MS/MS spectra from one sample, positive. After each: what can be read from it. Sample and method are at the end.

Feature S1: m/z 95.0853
53.039; 5 = C4H5+
55.054; 32 = C4H7+
65.039; 5 = C5H5+
67.054; 100 = C5H7+
91.054; 4
93.070; 16
95.085; 93 = precursor
Assignment: The ion is C7H11+. Observed at 0.0 min.

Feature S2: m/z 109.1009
55.054; 9 = C4H7+
65.039; 4 = C5H5+
67.054; 100 = C5H7+
67.935; 7
69.070; 4 = C5H9+
79.054; 9 = C6H7+
81.033; 3
81.070; 31 = C6H9+
107.085; 3
109.101; 52 = precursor
Assignment: The ion is C8H13+. Observed at 0.0 min.

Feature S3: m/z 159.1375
53.002; 7
55.054; 40 = C4H7+
57.070; 47 = C4H9+
67.054; 16 = C5H7+
69.070; 29 = C5H9+
71.049; 11 = C4H7O+
71.086; 14 = C5H11+
72.044; 8
75.044; 21 = C3H7O2+
81.070; 25 = C6H9+
89.060; 100
103.075; 55 = C5H11O2+
117.091; 8 = C6H13O2+
159.138; 18 = precursor
Assignment: Ion C9H19O2+, likely [M+H]+ of C9H18O2; structure open. Observed at 0.0 min.
Possible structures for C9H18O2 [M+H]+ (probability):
  Perlargonic acid, CCCCCCCCC(=O)O (11%)
  7-methyloctanoic acid, CC(C)CCCCCC(=O)O (9%)
  4-Methyl-octanoic Acid, CCCCC(C)CCC(=O)O (4%)
  something else (76%)

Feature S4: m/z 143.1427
55.018; 15
55.055; 100 = C4H7+
57.070; 19 = C4H9+
69.034; 13
69.070; 55 = C5H9+
73.028; 72
79.054; 24
81.070; 21 = C6H9+
83.049; 47
83.085; 40 = C6H11+
97.065; 19
97.101; 19 = C7H13+
114.966; 11
125.096; 16
Assignment: Ion C9H19O+, likely [M+H]+ of C9H18O; structure open. Observed at 0.0 min.

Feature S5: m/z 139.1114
55.055; 53 = C4H7+
67.054; 41 = C5H7+
69.034; 41 = C4H5O+
69.070; 58 = C5H9+
79.054; 54 = C6H7+
81.070; 46 = C6H9+
83.049; 100 = C5H7O+
91.054; 18 = C7H7+
93.070; 90 = C7H9+
95.049; 21 = C6H7O+
95.085; 72 = C7H11+
97.065; 85 = C6H9O+
121.101; 40 = C9H13+
139.112; 93 = precursor
Assignment: The ion is C9H15O+. Observed at 0.0 min.

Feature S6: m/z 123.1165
53.039; 4
55.054; 5 = C4H7+
67.054; 31 = C5H7+
79.054; 23 = C6H7+
80.049; 10
81.070; 100 = C6H9+
95.049; 29
95.085; 11 = C7H11+
96.044; 4
123.117; 16 = precursor
Assignment: The ion is C9H15+. Observed at 0.0 min.

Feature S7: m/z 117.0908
53.003; 6
55.054; 23 = C4H7+
57.034; 11 = C3H5O+
57.070; 9 = C4H9+
59.049; 6 = C3H7O+
69.070; 19 = C5H9+
71.049; 18 = C4H7O+
72.044; 9
75.044; 43 = C3H7O2+
81.070; 8 = C6H9+
87.044; 14 = C4H7O2+
89.060; 100 = C4H9O2+
115.054; 13
117.091; 20 = precursor
Assignment: Ion C6H13O2+, likely [M+H]+ of C6H12O2; structure open. Observed at 0.0 min.
Possible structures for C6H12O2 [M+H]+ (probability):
  hexanoate, CCCCCC(=O)O (36%)
  2-Methylvaleric Acid, CCCC(C)C(=O)O (11%)
  4-Methylvaleric acid, CC(C)CCC(=O)O (5%)
  2-ethylbutyric acid, CCC(CC)C(=O)O (4%)
  something else (44%)

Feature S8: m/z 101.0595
53.039; 4 = C4H5+
55.018; 5 = C3H3O+
55.054; 100 = C4H7+
59.049; 28 = C3H7O+
59.930; 4
73.028; 4 = C3H5O2+
83.049; 32 = C5H7O+
101.060; 20 = precursor
Assignment: The ion is C5H9O2+. Likely class: Lactones. May be an in-source fragment. Observed at 0.0 min.

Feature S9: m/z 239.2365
55.054; 30 = C4H7+
57.070; 100 = C4H9+
67.054; 71 = C5H7+
69.070; 34 = C5H9+
71.085; 59 = C5H11+
79.054; 12 = C6H7+
81.070; 75 = C6H9+
83.085; 34 = C6H11+
85.101; 29 = C6H13+
93.070; 11 = C7H9+
95.085; 99 = C7H11+
97.101; 19 = C7H13+
109.101; 46 = C8H13+
123.117; 14 = C9H15+
Assignment: The ion is C16H31O+. Observed at 0.1 min.

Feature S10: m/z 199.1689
55.054; 99 = C4H7+
57.070; 42 = C4H9+
67.054; 39 = C5H7+
69.070; 100 = C5H9+
74.096; 43
79.054; 32 = C6H7+
81.070; 50 = C6H9+
83.085; 69 = C6H11+
93.070; 35 = C7H9+
95.085; 37 = C7H11+
97.101; 41 = C7H13+
107.085; 32 = C8H11+
121.101; 30 = C9H13+
199.166; 29
Assignment: Ion C12H23O2+, likely [M+H]+ of C12H22O2; structure open. Observed at 0.1 min.

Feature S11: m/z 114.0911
55.054; 2 = C4H7+
67.054; 2 = C5H7+
68.049; 2 = C4H6N+
69.070; 12 = C5H9+
70.037; 2
72.081; 2 = C4H10N+
72.937; 10
79.054; 17 = C6H7+
86.060; 2 = C4H8NO+
86.096; 1 = C5H12N+
90.947; 3
96.081; 10 = C6H10N+
97.065; 4 = C6H9O+
114.091; 100 = precursor
Assignment: The ion is C6H12NO+. Observed at 0.1 min.

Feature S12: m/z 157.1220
55.054; 68 = C4H7+
67.054; 22 = C5H7+
69.070; 100 = C5H9+
79.054; 29 = C6H7+
81.070; 32 = C6H9+
83.049; 47 = C5H7O+
83.085; 13 = C6H11+
93.070; 48 = C7H9+
95.085; 46 = C7H11+
97.065; 34 = C6H9O+
97.101; 34 = C7H13+
121.101; 25 = C9H13+
139.111; 35 = C9H15O+
157.122; 20 = precursor
Assignment: Ion C9H17O2+, likely [M+H]+ of C9H16O2; structure open. Observed at 0.1 min.
Possible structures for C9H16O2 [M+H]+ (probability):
  Hept-trans-2-en-1-yl acetate, CCCCC=CCOC(C)=O (7%)
  hex-2-en-1-yl propanoate, CCCC=CCOC(=O)CC (6%)
  Delta-nonalactone, CCCCC1CCCC(=O)O1 (4%)
  Allyl hexanoate, C=CCOC(=O)CCCCC (3%)
  something else (80%)

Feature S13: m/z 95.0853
53.039; 4
55.054; 33 = C4H7+
65.039; 5 = C5H5+
67.054; 100 = C5H7+
91.054; 3
93.070; 16
95.085; 92 = precursor
Assignment: The ion is C7H11+. Observed at 0.2 min.

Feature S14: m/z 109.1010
55.054; 8 = C4H7+
65.039; 3
67.054; 100 = C5H7+
67.935; 12
69.070; 5 = C5H9+
79.054; 10 = C6H7+
81.033; 3
81.070; 30 = C6H9+
107.085; 4
109.101; 51 = precursor
Assignment: The ion is C8H13+. Observed at 0.2 min.

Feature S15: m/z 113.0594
53.003; 5 = C3HO+
57.034; 6 = C3H5O+
67.054; 18 = C5H7+
69.033; 96 = C4H5O+
69.070; 3
70.029; 8
71.049; 9 = C4H7O+
95.049; 5 = C6H7O+
95.085; 14
96.008; 5
113.059; 100 = precursor
Assignment: The ion is C6H9O2+. Observed at 0.2 min.

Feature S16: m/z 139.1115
55.054; 63 = C4H7+
67.054; 40 = C5H7+
69.033; 41 = C4H5O+
69.070; 68 = C5H9+
79.054; 64 = C6H7+
81.070; 54 = C6H9+
83.049; 100 = C5H7O+
91.054; 16 = C7H7+
93.070; 93 = C7H9+
95.049; 21 = C6H7O+
95.085; 76 = C7H11+
97.065; 86 = C6H9O+
121.101; 35 = C9H13+
139.112; 95 = precursor
Assignment: The ion is C9H15O+. Observed at 0.2 min.

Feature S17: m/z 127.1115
53.039; 14 = C4H5+
55.054; 21 = C4H7+
57.034; 32 = C3H5O+
57.070; 100 = C4H9+
67.054; 83 = C5H7+
67.935; 22
71.049; 51 = C4H7O+
79.054; 27 = C6H7+
81.033; 19
81.070; 84 = C6H9+
85.028; 14
85.065; 45 = C5H9O+
109.101; 27 = C8H13+
127.112; 39 = precursor
Assignment: Ion C8H15O+, likely [M+H]+ of C8H14O; structure open. Observed at 0.2 min.
Possible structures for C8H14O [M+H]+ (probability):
  Oct-1-en-3-one, C=CC(=O)CCCCC (27%)
  3-ethenylhex-1-en-3-ol, C=CC(O)(C=C)CCC (5%)
  octa-1,5-dien-4-ol, C=CCC(O)C=CCC (4%)
  4-methylhepta-1,6-dien-4-ol, C=CCC(C)(O)CC=C (4%)
  something else (60%)

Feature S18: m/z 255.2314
55.054; 74 = C4H7+
57.070; 100 = C4H9+
67.054; 41 = C5H7+
69.070; 100 = C5H9+
71.085; 52 = C5H11+
81.070; 68 = C6H9+
83.085; 72 = C6H11+
93.070; 41 = C7H9+
95.085; 57 = C7H11+
97.101; 53 = C7H13+
121.101; 36 = C9H13+
135.117; 44 = C10H15+
219.210; 60 = C16H27+
255.230; 37 = precursor
Assignment: The ion is C16H31O2+. Observed at 0.2 min.

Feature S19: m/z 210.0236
56.965; 4
80.945; 11
98.955; 8
112.971; 8
116.966; 41
130.982; 78
133.966; 5
142.982; 5 = C2H2ClF2N2O+
144.997; 4 = C2H4ClF2N2O+
154.982; 10 = C3H2ClF2N2O+
156.997; 100 = C3H4ClF2N2O+
168.997; 64 = C4H4ClF2N2O+
186.965; 5
187.008; 18
Assignment: Precursor ion composition C6H7ClF2N3O+; no structure assigned. Observed at 0.3 min.

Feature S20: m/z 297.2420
55.054; 38 = C4H7+
57.070; 88 = C4H9+
67.054; 64 = C5H7+
69.070; 61 = C5H9+
71.085; 42 = C5H11+
79.054; 50 = C6H7+
81.070; 100 = C6H9+
83.085; 56 = C6H11+
93.070; 59 = C7H9+
95.085; 93 = C7H11+
109.101; 43 = C8H13+
121.101; 61 = C9H13+
144.997; 40
279.231; 98 = C18H31O2+
Assignment: The ion is C18H33O3+. Observed at 0.3 min.

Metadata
Mass spectrometer: Q Exactive
Study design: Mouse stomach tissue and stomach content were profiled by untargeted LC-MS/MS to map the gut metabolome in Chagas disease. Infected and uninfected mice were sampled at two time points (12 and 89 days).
Run type: blank
Method: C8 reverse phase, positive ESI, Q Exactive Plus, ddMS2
Title: Mice GIMap Stomach Positive
MassIVE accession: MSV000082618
